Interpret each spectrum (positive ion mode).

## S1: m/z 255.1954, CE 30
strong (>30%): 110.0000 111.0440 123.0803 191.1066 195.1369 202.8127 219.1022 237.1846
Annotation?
The ion is C15H27O3+. (p = 0.91). It comes off at 2.1 min.
Peak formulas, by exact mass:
  111.0440 C6H7O2+
  123.0803 C8H11O+
  195.1369 C12H19O2+
  237.1846 C15H25O2+
Ranked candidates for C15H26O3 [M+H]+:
  0.10 3-decylidene-4-hydroxy-5-methyloxolan-2-one, CCCCCCCCCC=C1C(=O)OC(C)C1O
  0.90 not listed

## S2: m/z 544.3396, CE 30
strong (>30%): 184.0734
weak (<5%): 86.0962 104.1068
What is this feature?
Fragments are those of a lysophosphatidylcholine. Mass fits LPC 20:4, C28H50NO7P, as [M+H]+. It comes off at 2.1 min.
Peak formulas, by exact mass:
  184.0734 C5H15NO4P+

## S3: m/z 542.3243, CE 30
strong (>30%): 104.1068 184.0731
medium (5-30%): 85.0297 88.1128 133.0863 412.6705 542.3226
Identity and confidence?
Level 3: LPC 20:5 | C28H48NO7P | [M+H]+. The chain is known only by its carbons and double bonds. It comes off at 2.1 min.
Peak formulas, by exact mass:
  88.1128 C5H14N+
  104.1068 C5H14NO+
  184.0731 C5H15NO4P+
  542.3226 precursor

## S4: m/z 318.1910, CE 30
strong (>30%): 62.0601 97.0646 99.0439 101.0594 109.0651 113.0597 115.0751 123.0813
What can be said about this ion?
Ion formula probably C15H28NO6+. (p = 0.87). It comes off at 2.1 min.
Peak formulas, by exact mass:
  97.0646 C6H9O+
  99.0439 C5H7O2+
  101.0594 C5H9O2+
  109.0651 C7H9O+
  113.0597 C6H9O2+
  115.0751 C6H11O2+

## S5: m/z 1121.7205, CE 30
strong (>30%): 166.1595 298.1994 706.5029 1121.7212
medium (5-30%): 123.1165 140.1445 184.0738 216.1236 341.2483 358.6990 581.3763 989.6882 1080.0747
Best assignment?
Unassigned. It comes off at 2.1 min.

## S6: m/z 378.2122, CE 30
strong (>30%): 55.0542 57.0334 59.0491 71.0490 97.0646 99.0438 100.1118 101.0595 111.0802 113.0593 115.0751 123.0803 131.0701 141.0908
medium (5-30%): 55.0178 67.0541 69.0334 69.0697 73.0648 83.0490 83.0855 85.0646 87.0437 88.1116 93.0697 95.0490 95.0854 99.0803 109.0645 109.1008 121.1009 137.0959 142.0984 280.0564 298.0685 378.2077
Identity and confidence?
The ion is C17H32NO8+. (p = 0.91). It comes off at 2.1 min.
Peak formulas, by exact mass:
  55.0178 C3H3O+
  55.0542 C4H7+
  57.0334 C3H5O+
  59.0491 C3H7O+
  67.0541 C5H7+
  69.0334 C4H5O+
  69.0697 C5H9+
  71.0490 C4H7O+
  73.0648 C4H9O+
  83.0490 C5H7O+
  83.0855 C6H11+
  85.0646 C5H9O+
  87.0437 C4H7O2+
  93.0697 C7H9+
  95.0490 C6H7O+
  95.0854 C7H11+
  97.0646 C6H9O+
  99.0438 C5H7O2+
  99.0803 C6H11O+
  101.0595 C5H9O2+
  109.0645 C7H9O+
  109.1008 C8H13+
  111.0802 C7H11O+
  113.0593 C6H9O2+
  115.0751 C6H11O2+
  121.1009 C9H13+
  123.0803 C8H11O+
  131.0701 C6H11O3+
  137.0959 C9H13O+
  141.0908 C8H13O2+
  378.2077 precursor

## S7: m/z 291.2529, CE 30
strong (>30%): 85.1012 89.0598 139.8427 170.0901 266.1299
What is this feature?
The ion is C16H35O4+. (p = 0.94). It comes off at 2.1 min.
Peak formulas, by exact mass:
  85.1012 C6H13+

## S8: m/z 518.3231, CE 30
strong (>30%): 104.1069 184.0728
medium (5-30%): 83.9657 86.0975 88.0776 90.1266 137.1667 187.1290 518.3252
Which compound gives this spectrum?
LPC 18:3, C26H48NO7P, [M+H]+; lysophosphatidylcholine by its class-specific fragments. It comes off at 2.1 min.
Peak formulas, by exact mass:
  104.1069 C5H14NO+
  184.0728 C5H15NO4P+
  518.3252 precursor

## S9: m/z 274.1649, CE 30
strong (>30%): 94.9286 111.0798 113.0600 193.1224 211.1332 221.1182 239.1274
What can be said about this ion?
Ion C13H24NO5+, likely [M+NH4]+ of C13H20O5; structure open. (p = 0.97). It comes off at 2.2 min.
Peak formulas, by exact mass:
  111.0798 C7H11O+
  113.0600 C6H9O2+
  193.1224 C12H17O2+
  211.1332 C12H19O3+
  239.1274 C13H19O4+

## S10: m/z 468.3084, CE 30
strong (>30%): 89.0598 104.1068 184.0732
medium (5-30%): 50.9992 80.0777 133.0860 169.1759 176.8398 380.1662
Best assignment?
The ion is C22H47NO7P+. (p = 1.00). It comes off at 2.2 min.
Peak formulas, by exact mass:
  89.0598 C4H9O2+
  104.1068 C5H14NO+
  133.0860 C6H13O3+
  184.0732 C5H15NO4P+

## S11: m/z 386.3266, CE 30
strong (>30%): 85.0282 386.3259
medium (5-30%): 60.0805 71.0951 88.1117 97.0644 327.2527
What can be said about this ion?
acylcarnitine; CAR 15:0; C22H43NO4; [M+H]+. It comes off at 2.2 min.
Peak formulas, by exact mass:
  60.0805 C3H10N+
  85.0282 C4H5O2+
  88.1117 C5H14N+
  97.0644 C6H9O+
  327.2527 C19H35O4+
  386.3259 precursor

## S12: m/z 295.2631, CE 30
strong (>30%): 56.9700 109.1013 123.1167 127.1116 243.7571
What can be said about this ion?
The ion is C19H35O2+. (p = 0.94). It comes off at 2.2 min.
Peak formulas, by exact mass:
  109.1013 C8H13+
  123.1167 C9H15+
  127.1116 C8H15O+
Ranked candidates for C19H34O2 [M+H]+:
  0.18 2-non-8-enyl-3-[[(2S,3R)-3-pentyloxiran-2-yl]methyl]oxirane, C=CCCCCCCCC1OC1CC1OC1CCCCC
  0.06 methyl (2E,4E,6S)-4,6-dimethylhexadeca-2,4-dienoate, CCCCCCCCCCC(C)C=C(C)C=CC(=O)OC
  0.03 CCCC(=O)OCC=C(C)CCC=C(C)CCCC(C)C (in silico)
  0.73 not listed

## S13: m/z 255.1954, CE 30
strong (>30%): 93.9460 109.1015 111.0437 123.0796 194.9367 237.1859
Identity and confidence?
The ion is C15H27O3+. (p = 0.93). It comes off at 2.2 min.
Peak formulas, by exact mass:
  109.1015 C8H13+
  111.0437 C6H7O2+
  123.0796 C8H11O+
Ranked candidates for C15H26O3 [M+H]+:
  0.08 Trichodone A, CC1=CC(=O)C(C(C)CCC(O)C(C)(C)O)CC1
  0.05 Xylariterpenoid I, CC1=CCC2(O)CC1C2(C)CCC(O)C(C)(C)O
  0.05 4-(6-methyl-4-oxoheptan-2-yl)cyclohexane-1-carboxylic acid, CC(C)CC(=O)CC(C)C1CCC(C(=O)O)CC1
  0.82 not listed

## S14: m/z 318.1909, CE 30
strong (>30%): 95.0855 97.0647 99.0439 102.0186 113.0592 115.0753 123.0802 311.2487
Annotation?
Ion formula probably C15H28NO6+. (p = 0.87). It comes off at 2.2 min.
Peak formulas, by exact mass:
  95.0855 C7H11+
  97.0647 C6H9O+
  99.0439 C5H7O2+
  113.0592 C6H9O2+
  115.0753 C6H11O2+
  123.0802 C8H11O+

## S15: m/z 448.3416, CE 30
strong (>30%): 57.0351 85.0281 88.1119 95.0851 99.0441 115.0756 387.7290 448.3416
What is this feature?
The ion is C27H46NO4+. (p = 0.98). It comes off at 2.2 min.
Peak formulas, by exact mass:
  85.0281 C4H5O2+
  88.1119 C5H14N+
  95.0851 C7H11+
  99.0441 C5H7O2+
  115.0756 C6H11O2+
  448.3416 precursor

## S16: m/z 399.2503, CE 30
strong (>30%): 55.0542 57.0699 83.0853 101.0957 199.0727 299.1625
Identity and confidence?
[M+H]+ of C18H39O7P: Tri(butoxyethyl)phosphate, CCCCOCCOP(=O)(OCCOCCCC)OCCOCCCC. (p = 0.96). It comes off at 2.2 min.
Peak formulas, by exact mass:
  55.0542 C4H7+
  57.0699 C4H9+
  83.0853 C6H11+
  101.0957 C6H13O+
  199.0727 C6H16O5P+
Ranked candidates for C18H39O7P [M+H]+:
  0.96 Tri(butoxyethyl)phosphate, CCCCOCCOP(=O)(OCCOCCCC)OCCOCCCC
  0.04 not listed

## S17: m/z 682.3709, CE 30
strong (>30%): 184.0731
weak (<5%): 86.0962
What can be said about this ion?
Not annotated. It comes off at 2.2 min.

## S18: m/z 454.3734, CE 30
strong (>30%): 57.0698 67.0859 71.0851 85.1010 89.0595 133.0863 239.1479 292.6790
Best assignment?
Ion C23H52NO7+, likely [M+NH4]+ of C23H48O7; structure open. Class: Organooxygen compounds. (p = 0.96). It comes off at 2.2 min.
Peak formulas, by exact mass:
  57.0698 C4H9+
  71.0851 C5H11+
  85.1010 C6H13+
  89.0595 C4H9O2+
  133.0863 C6H13O3+
  239.1479 C10H23O6+
Ranked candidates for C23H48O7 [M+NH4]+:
  0.17 CCCCCCCCCCOCC(C)OCCOCCOCCOCCOCCO (in silico)
  0.83 not listed

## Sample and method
Instrument: Thermo Orbitrap ID-X Tribrid
Study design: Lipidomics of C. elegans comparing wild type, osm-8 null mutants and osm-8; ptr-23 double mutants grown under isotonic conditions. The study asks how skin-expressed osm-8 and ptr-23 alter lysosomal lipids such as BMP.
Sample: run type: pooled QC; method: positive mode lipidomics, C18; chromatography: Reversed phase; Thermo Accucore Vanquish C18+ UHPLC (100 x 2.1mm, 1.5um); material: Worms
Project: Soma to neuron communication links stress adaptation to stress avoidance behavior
